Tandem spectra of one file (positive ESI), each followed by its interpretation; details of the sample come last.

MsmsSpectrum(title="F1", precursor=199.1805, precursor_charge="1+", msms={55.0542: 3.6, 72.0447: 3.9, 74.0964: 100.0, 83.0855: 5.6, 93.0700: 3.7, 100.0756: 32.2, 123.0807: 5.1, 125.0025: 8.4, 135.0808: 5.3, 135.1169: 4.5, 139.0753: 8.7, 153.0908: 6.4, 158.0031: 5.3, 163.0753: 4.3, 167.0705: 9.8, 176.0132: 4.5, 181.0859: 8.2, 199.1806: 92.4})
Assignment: C11H23N2O+; most likely C11H22N2O as [M+H]+. No structure assigned. RT 48 s.
Possible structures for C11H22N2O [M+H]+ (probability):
  3-cyclohexyl-1,1-diethylurea, CCN(CC)C(=O)NC1CCCCC1 0.25
  3-(cyclopentylmethyl)-1,1-diethylurea, CCN(CC)C(=O)NCC1CCCC1 0.06
  none of these 0.69
Assigned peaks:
  m/z 74.0964 C4H12N+
  m/z 83.0855 C6H11+
  m/z 100.0756 C5H10NO+ loss of C6H13N
  m/z 135.1169 C10H15+ loss of CH8N2O
  m/z 199.1806 C11H23N2O+ (precursor)

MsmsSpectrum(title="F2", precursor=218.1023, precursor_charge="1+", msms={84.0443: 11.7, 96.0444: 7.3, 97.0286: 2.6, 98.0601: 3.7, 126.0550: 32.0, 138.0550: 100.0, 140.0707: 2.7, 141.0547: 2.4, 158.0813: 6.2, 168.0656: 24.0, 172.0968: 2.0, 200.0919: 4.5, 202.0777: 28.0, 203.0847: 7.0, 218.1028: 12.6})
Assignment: Ion formula C9H16NO5+; adduct and structure open. Possibly formed in the source. RT 55 s.
Assigned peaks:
  m/z 84.0443 C4H6NO+
  m/z 96.0444 C5H6NO+
  m/z 126.0550 C6H8NO2+ loss of C3H8O3
  m/z 138.0550 C7H8NO2+ loss of C2H8O3
  m/z 158.0813 C7H12NO3+ loss of C2H4O2
  m/z 168.0656 C8H10NO3+ loss of CH6O2
  m/z 200.0919 C9H14NO4+ loss of H2O
  m/z 218.1028 C9H16NO5+ (precursor)

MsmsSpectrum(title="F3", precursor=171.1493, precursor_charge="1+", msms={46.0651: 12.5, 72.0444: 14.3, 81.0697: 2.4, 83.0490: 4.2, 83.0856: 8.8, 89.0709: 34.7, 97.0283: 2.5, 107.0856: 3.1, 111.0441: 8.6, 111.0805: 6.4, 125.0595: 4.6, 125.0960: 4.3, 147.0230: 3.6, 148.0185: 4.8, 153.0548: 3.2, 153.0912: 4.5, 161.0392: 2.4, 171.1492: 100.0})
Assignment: C9H19N2O+; most likely C9H18N2O as [M+H]+. No structure assigned. RT 58 s.
Possible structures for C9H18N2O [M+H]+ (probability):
  3-Cyclohexyl-1,1-dimethylurea, CN(C)C(=O)NC1CCCCC1 0.44
  none of these 0.56
Assigned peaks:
  m/z 46.0651 C2H8N+
  m/z 72.0444 C3H6NO+ loss of C6H13N
  m/z 81.0697 C6H9+ loss of C3H10N2O
  m/z 83.0490 C5H7O+ loss of C4H12N2
  m/z 83.0856 C6H11+ loss of C3H8N2O
  m/z 89.0709 C3H9N2O+ loss of C6H10
  m/z 107.0856 C8H11+ loss of CH8N2O
  m/z 111.0805 C7H11O+ loss of C2H8N2
  m/z 125.0960 C8H13O+ loss of CH6N2
  m/z 171.1492 C9H19N2O+ (precursor)

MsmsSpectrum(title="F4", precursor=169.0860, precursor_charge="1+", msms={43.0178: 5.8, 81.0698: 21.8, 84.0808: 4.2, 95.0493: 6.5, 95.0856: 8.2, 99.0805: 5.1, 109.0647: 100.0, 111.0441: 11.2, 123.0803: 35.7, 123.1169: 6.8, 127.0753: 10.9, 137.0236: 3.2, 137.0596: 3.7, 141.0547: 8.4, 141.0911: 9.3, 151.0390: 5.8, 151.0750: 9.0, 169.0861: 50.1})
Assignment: C9H13O3+; most likely C9H12O3 as [M+H]+. No structure assigned. RT 58 s.
Possible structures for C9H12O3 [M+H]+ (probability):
  3-methyl-2-(3-oxobutyl)-2H-furan-5-one, CC(=O)CCC1OC(=O)C=C1C 0.27
  3,5-dimethyl-5-(2-oxopropyl)furan-2-one, CC(=O)CC1(C)C=C(C)C(=O)O1 0.14
  CC(=O)CCC1=C(C)COC1=O (in silico) 0.05
  none of these 0.54
Assigned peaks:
  m/z 43.0178 C2H3O+
  m/z 81.0698 C6H9+ loss of C3H4O3
  m/z 95.0493 C6H7O+ loss of C3H6O2
  m/z 95.0856 C7H11+ loss of C2H2O3
  m/z 99.0805 C6H11O+ loss of C3H2O2
  m/z 109.0647 C7H9O+ loss of C2H4O2
  m/z 111.0441 C6H7O2+ loss of C3H6O
  m/z 127.0753 C7H11O2+ loss of C2H2O
  m/z 141.0547 C7H9O3+ loss of C2H4
  m/z 141.0911 C8H13O2+ loss of CO
  m/z 151.0750 C9H11O2+ loss of H2O
  m/z 169.0861 C9H13O3+ (precursor)

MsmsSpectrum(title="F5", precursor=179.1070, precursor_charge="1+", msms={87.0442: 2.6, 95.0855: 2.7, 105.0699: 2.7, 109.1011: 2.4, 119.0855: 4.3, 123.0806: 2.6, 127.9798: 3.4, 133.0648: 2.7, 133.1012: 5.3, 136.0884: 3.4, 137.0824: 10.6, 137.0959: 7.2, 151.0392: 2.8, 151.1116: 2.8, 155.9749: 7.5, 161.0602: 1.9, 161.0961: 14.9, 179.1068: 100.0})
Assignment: Ion formula C11H15O2+; adduct and structure open. RT 60 s.
Assigned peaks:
  m/z 87.0442 C4H7O2+ loss of C7H8
  m/z 95.0855 C7H11+ loss of C4H4O2
  m/z 105.0699 C8H9+ loss of C3H6O2
  m/z 109.1011 C8H13+ loss of C3H2O2
  m/z 119.0855 C9H11+ loss of C2H4O2
  m/z 133.0648 C9H9O+ loss of C2H6O
  m/z 133.1012 C10H13+ loss of CH2O2
  m/z 136.0884 C9H12O+•
  m/z 137.0959 C9H13O+ loss of C2H2O
  m/z 151.1116 C10H15O+ loss of CO
  m/z 161.0961 C11H13O+ loss of H2O
  m/z 179.1068 C11H15O2+ (precursor)

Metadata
Listed for the study as a whole: Synechococcus, environmental samples
Acquired on: Orbitrap Exploris 480
Study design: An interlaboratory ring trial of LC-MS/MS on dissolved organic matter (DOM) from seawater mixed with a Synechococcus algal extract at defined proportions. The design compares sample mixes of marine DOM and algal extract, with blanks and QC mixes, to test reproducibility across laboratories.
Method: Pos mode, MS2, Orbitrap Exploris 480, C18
Material: marine DOM extract only
Data set: DOM Interlab Ring Trial LCMS - Lab 26
